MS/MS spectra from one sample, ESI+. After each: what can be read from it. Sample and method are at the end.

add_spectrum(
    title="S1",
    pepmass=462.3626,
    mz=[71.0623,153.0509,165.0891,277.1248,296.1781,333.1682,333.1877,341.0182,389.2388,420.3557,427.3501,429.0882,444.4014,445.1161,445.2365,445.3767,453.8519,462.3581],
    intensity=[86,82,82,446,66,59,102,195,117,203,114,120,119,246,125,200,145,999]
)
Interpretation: No annotation. Observed at 231 s.

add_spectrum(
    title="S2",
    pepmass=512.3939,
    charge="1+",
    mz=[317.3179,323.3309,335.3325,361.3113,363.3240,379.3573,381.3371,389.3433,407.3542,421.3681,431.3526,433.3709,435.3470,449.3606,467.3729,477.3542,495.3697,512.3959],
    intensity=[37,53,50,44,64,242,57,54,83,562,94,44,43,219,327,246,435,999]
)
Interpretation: C29H54NO6+; most likely C29H50O6 as [M+NH4]+. No structure assigned. Estimated probability 0.87. Observed at 232 s.
Peak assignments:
323.3309: C22H43O+
335.3325: C23H43O+
361.3113: C24H41O2+
363.3240: C24H43O2+
379.3573: C25H47O2+
381.3371: C24H45O3+
389.3433: C26H45O2+
407.3542: C26H47O3+
421.3681: C27H49O3+ (loss of C2H5NO3)
431.3526: C28H47O3+ (loss of CH7NO3)
435.3470: C27H47O4+ (loss of C2H7NO2)
449.3606: C28H49O4+ (loss of CH5NO2)
467.3729: C28H51O5+ (loss of CH3NO)
495.3697: C29H51O6+ (loss of NH3)
512.3959: precursor

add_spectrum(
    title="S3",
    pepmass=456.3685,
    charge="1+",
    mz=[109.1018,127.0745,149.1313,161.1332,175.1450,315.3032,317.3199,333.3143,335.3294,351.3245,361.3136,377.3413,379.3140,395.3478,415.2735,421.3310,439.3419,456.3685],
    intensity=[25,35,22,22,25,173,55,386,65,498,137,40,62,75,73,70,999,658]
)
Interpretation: C26H50NO5+; most likely C26H46O5 as [M+NH4]+. No structure assigned. Likely class: Fatty Acyls. Estimated probability 0.99. Observed at 242 s.
Chance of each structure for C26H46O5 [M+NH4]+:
CCCCCCCCCCCCCCCCCC=C1CC(CO)(COC(C)=O)OC1=O: 0.46
none of these: 0.54
Peak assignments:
315.3032: C23H39+
317.3199: C23H41+
333.3143: C23H41O+
335.3294: C23H43O+
351.3245: C23H43O2+
421.3310: C26H45O4+ (loss of H2O + NH3)
439.3419: C26H47O5+ (loss of NH3)
456.3685: precursor

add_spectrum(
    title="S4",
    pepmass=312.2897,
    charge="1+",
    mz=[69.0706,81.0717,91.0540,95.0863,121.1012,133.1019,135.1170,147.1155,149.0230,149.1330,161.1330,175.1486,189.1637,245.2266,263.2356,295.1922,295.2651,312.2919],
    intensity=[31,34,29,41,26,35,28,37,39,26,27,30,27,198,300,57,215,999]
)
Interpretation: Composition C19H38NO2+; not identified further. Likely class: Fatty Acyls. Estimated probability 1.00. Observed at 246 s.
Peak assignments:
69.0706: C5H9+
91.0540: C7H7+
95.0863: C7H11+
121.1012: C9H13+
133.1019: C10H13+
135.1170: C10H15+
149.1330: C11H17+
161.1330: C12H17+
245.2266: C18H29+ (loss of CH9NO2)
263.2356: C18H31O+ (loss of CH7NO)
295.2651: C19H35O2+ (loss of NH3)
312.2919: precursor

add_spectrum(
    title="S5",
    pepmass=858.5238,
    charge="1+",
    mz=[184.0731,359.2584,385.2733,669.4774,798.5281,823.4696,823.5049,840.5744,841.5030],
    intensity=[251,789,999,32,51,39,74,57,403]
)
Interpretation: Composition C48H77NO10P+; not identified further. Likely class: Glycerophospholipids. Estimated probability 0.99. Observed at 248 s.
Peak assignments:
184.0731: C5H15NO4P+
359.2584: C23H35O3+
841.5030: C48H74O10P+ (loss of NH3)

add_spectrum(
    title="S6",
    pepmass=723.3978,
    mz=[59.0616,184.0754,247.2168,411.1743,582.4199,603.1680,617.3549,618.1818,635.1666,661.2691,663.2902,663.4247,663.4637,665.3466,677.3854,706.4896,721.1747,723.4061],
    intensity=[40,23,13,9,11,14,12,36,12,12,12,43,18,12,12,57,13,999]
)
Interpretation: No confident match or formula. Observed at 263 s.

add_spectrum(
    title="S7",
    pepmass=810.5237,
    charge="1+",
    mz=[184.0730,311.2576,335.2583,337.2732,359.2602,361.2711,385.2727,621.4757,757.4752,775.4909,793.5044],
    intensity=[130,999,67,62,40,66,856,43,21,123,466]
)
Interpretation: C44H77NO10P+; most likely C44H73O10P as [M+NH4]+. No structure assigned. Likely class: Glycerophospholipids. Estimated probability 0.97. Observed at 263 s.
Peak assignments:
184.0730: C5H15NO4P+
311.2576: C19H35O3+
335.2583: C21H35O3+
337.2732: C21H37O3+
775.4909: C44H72O9P+ (loss of H2O + NH3)
793.5044: C44H74O10P+ (loss of NH3)

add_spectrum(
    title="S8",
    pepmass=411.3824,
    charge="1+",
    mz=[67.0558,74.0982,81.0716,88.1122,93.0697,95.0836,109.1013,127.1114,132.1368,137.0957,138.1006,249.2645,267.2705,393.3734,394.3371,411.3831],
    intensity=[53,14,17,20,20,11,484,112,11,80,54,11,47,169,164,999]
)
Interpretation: Composition C26H51O3+; not identified further. This ion alone may not settle the call. Estimated probability 0.98. Observed at 274 s.
Peak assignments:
93.0697: C7H9+
109.1013: C8H13+
127.1114: C8H15O+
137.0957: C9H13O+
393.3734: C26H49O2+ (loss of H2O)
411.3831: precursor

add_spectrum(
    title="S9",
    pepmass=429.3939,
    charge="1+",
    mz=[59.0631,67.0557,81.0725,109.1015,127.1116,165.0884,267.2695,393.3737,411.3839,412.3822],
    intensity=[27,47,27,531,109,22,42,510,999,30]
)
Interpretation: C26H53O4+; most likely C26H52O4 as [M+H]+. No structure assigned. Likely class: Fatty Acyls. Estimated probability 1.00. Observed at 274 s.
Peak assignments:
109.1015: C8H13+
127.1116: C8H15O+
267.2695: C18H35O+
393.3737: C26H49O2+ (loss of 2 H2O)
411.3839: C26H51O3+ (loss of H2O)

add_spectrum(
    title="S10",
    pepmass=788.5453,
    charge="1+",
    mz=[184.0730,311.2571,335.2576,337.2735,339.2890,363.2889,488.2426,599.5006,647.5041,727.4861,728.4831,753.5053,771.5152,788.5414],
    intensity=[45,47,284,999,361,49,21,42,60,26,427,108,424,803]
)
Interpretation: Composition C42H79NO10P+; not identified further. Likely class: Glycerophospholipids. Estimated probability 0.97. Observed at 288 s.
Peak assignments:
184.0730: C5H15NO4P+
311.2571: C19H35O3+
335.2576: C21H35O3+
337.2735: C21H37O3+
339.2890: C21H39O3+
363.2889: C23H39O3+
599.5006: C39H67O4+
728.4831: C39H71NO9P+ (loss of C3H8O)
753.5053: C42H74O9P+ (loss of H2O + NH3)
771.5152: C42H76O10P+ (loss of NH3)
788.5414: precursor

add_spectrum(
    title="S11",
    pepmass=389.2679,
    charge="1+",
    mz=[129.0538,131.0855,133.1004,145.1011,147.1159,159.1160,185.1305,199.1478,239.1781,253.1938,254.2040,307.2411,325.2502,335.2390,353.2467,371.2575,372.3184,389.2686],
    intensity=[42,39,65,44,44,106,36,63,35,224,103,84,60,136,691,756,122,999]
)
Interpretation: Precursor ion composition C24H37O4+; no structure assigned. Observed at 291 s.
Peak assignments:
129.0538: C6H9O3+
131.0855: C10H11+
133.1004: C10H13+
145.1011: C11H13+
159.1160: C12H15+
199.1478: C15H19+
254.2040: C19H26+•
307.2411: C23H31+ (loss of CH6O4)
335.2390: C24H31O+ (loss of 3 H2O)
353.2467: C24H33O2+ (loss of 2 H2O)
371.2575: C24H35O3+ (loss of H2O)
389.2686: precursor

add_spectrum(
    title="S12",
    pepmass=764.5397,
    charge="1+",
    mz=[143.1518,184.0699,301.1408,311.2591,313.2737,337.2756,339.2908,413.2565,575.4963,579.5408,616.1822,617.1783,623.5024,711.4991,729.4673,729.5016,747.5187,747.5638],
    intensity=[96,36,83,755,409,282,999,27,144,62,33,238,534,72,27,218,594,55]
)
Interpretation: Best ion formula, uncertain: C40H79NO10P+. Observed at 303 s.
Peak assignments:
301.1408: C11H26O7P+
311.2591: C19H35O3+
313.2737: C19H37O3+
337.2756: C21H37O3+
339.2908: C21H39O3+
623.5024: C34H72O7P+
711.4991: C40H72O8P+ (loss of 2 H2O + NH3)
747.5187: C40H76O10P+ (loss of NH3)

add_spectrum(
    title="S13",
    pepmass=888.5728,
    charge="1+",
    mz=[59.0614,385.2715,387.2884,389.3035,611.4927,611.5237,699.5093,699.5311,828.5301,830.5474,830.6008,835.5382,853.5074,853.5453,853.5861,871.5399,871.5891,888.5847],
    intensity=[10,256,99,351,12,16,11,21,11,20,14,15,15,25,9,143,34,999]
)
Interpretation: Composition C50H83NO10P+; not identified further. Likely class: Glycerophospholipids. Estimated probability 0.95. Observed at 308 s.
Peak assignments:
385.2715: C18H42O6P+
387.2884: C25H39O3+
389.3035: C25H41O3+
611.5237: C37H71O6+
699.5311: C40H76O7P+
888.5847: precursor

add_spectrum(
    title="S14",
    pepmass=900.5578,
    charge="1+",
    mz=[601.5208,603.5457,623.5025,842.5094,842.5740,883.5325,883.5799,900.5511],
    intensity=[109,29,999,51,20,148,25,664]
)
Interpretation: [M+NH4]+ of PI 38:6, C47H79O13P (rule-based lipid annotation). Observed at 311 s.
Peak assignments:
601.5208: C39H69O4+
883.5325: C47H80O13P+ (loss of NH3)
900.5511: precursor

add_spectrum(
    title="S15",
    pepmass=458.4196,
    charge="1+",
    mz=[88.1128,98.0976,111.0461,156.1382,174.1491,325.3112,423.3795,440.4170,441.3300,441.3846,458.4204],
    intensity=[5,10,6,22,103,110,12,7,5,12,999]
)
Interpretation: C27H56NO4+; most likely C27H55NO4 as [M+H]+. No structure assigned. Likely class: Fatty Acyls. Estimated probability 0.93. Observed at 312 s.
Chance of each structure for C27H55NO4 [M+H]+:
CCCCCCCCCCCCCCCCCC(=O)OC(C)CN(CC(C)O)CC(C)O (in silico): 0.10
none of these: 0.90
Peak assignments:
88.1128: C5H14N+
156.1382: C9H18NO+
174.1491: C9H20NO2+
325.3112: C21H41O2+
458.4204: precursor

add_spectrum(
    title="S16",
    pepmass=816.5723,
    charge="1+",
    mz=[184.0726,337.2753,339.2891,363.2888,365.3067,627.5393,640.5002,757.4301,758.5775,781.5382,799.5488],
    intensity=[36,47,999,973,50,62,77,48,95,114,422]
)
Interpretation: C44H83NO10P+; most likely C44H79O10P as [M+NH4]+. No structure assigned. Likely class: Glycerophospholipids. Estimated probability 0.97. Observed at 323 s.
Peak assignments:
337.2753: C21H37O3+
339.2891: C21H39O3+
363.2888: C23H39O3+
365.3067: C23H41O3+
781.5382: C44H78O9P+ (loss of H2O + NH3)
799.5488: C44H80O10P+ (loss of NH3)

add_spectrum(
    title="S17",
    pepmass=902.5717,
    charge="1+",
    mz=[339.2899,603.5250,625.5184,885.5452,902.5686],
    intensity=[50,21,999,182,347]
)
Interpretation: PI 38:5, C47H81O13P, [M+NH4]+; phosphatidylinositol by its class-specific fragments. Observed at 326 s.
Peak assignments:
339.2899: C21H39O3+
885.5452: C47H82O13P+ (loss of NH3)
902.5686: precursor

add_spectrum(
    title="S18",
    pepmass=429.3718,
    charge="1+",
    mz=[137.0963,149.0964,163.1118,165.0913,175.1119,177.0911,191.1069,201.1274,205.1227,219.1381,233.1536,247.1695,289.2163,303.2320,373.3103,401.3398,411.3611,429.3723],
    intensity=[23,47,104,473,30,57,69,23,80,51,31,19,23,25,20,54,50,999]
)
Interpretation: Composition C29H49O2+; not identified further. Likely class: Prenol lipids. Estimated probability 0.99. Observed at 330 s.
Peak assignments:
137.0963: C9H13O+
149.0964: C10H13O+
163.1118: C11H15O+
165.0913: C10H13O2+
175.1119: C12H15O+
177.0911: C11H13O2+
191.1069: C12H15O2+
201.1274: C14H17O+
205.1227: C13H17O2+
219.1381: C14H19O2+
233.1536: C15H21O2+
289.2163: C19H29O2+
303.2320: C20H31O2+
373.3103: C25H41O2+ (loss of C4H8)
401.3398: C27H45O2+ (loss of C2H4)
411.3611: C29H47O+ (loss of H2O)
429.3723: precursor

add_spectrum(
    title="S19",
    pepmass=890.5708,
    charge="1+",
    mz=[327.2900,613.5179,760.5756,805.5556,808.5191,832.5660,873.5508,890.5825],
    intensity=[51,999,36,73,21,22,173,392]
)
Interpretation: [M+NH4]+ of PI 37:4, C46H81O13P (rule-based lipid annotation). Observed at 336 s.
Peak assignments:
327.2900: C20H39O3+
613.5179: C40H69O4+
873.5508: C46H82O13P+ (loss of NH3)
890.5825: precursor

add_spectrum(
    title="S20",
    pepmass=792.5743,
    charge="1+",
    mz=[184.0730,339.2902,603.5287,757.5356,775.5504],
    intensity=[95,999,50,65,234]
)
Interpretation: C42H83NO10P+; most likely C42H79O10P as [M+NH4]+. No structure assigned. Likely class: Glycerophospholipids. Estimated probability 0.97. Observed at 337 s.
Peak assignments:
184.0730: C5H15NO4P+
339.2902: C21H39O3+
757.5356: C42H78O9P+ (loss of H2O + NH3)
775.5504: C42H80O10P+ (loss of NH3)

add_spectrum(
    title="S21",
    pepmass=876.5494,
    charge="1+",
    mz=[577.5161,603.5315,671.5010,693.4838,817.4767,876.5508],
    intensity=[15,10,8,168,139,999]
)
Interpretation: C50H80NNaO8P+; most likely C50H80NO8P as [M+Na]+. No structure assigned. Likely class: Glycerophospholipids. Estimated probability 0.91. Observed at 343 s.
Peak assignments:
577.5161: C35H70NaO4+
603.5315: C37H72NaO4+
817.4767: C47H71NaO8P+ (loss of C3H9N)
876.5508: precursor

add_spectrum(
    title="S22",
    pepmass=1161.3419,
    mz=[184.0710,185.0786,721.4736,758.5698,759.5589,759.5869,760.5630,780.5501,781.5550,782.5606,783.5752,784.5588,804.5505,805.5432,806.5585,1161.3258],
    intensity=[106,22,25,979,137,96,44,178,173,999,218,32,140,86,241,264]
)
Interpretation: Unknown. Observed at 377 s.

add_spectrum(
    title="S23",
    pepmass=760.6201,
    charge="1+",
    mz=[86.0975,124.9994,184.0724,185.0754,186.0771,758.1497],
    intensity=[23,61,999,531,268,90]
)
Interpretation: Lipid: PC O-35:1 (C43H86NO7P, [M+H]+). Observed at 378 s.
Peak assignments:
124.9994: C2H6O4P+
184.0724: C9H12O4+•

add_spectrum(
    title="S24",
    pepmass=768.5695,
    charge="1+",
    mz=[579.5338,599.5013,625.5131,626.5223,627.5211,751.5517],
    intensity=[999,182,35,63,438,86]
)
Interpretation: [M+NH4]+ of PG 34:0, C40H79O10P (rule-based lipid annotation). Observed at 382 s.
Peak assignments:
579.5338: C37H71O4+
599.5013: C39H67O4+
627.5211: C37H71O7+
751.5517: C40H80O10P+ (loss of NH3)

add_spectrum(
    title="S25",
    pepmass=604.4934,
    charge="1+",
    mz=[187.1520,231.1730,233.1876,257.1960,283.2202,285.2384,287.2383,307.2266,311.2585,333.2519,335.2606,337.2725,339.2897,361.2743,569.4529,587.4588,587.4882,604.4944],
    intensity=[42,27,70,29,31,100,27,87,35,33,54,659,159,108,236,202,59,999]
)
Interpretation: diacylglycerol; DG 16:3_18:2; C37H62O5; [M+NH4]+. Observed at 395 s.
Peak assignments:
287.2383: C20H31O+
307.2266: C19H31O3+
311.2585: C19H35O3+
337.2725: C21H37O3+
339.2897: C21H39O3+
361.2743: C23H37O3+
604.4944: precursor

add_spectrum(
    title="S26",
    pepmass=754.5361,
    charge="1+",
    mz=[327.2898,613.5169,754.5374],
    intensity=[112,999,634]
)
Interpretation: Composition C42H77NO8P+; not identified further. Likely class: Glycerophospholipids. Estimated probability 1.00. Observed at 397 s.
Peak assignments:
327.2898: C20H39O3+
613.5169: C40H69O4+
754.5374: precursor

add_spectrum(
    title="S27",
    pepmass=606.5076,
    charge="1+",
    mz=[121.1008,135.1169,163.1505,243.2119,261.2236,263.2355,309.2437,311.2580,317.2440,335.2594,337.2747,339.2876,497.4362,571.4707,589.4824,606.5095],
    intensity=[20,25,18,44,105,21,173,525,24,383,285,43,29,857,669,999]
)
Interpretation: [M+NH4]+ of DG 34:4, C37H64O5 (rule-based lipid annotation). Observed at 407 s.
Peak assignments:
243.2119: C18H27+
309.2437: C19H33O3+
311.2580: C19H35O3+
335.2594: C21H35O3+
337.2747: C21H37O3+
571.4707: C37H63O4+ (loss of H2O + NH3)
589.4824: C37H65O5+ (loss of NH3)
606.5095: precursor

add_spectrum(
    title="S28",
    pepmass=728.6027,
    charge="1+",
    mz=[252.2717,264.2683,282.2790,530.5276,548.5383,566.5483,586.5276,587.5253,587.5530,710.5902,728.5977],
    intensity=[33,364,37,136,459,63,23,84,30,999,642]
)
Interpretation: Lipid: HexCer 18:1;O2/18:0 (C42H81NO8, [M+H]+). Observed at 408 s.
Peak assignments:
264.2683: C18H34N+
530.5276: C36H68NO+
548.5383: C36H70NO2+
566.5483: C36H72NO3+
587.5253: C35H71O6+
710.5902: C42H80NO7+ (loss of H2O)
728.5977: precursor

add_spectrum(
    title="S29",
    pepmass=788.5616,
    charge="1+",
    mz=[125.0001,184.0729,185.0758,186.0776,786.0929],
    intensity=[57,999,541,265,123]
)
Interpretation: Level 3: PC O-38:8 | C46H78NO7P | [M+H]+. Observed at 413 s.
Peak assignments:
125.0001: C2H6O4P+
184.0729: C5H15NO4P+

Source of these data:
Run type: pooled QC
Method: QTOF positive mode
Dataset: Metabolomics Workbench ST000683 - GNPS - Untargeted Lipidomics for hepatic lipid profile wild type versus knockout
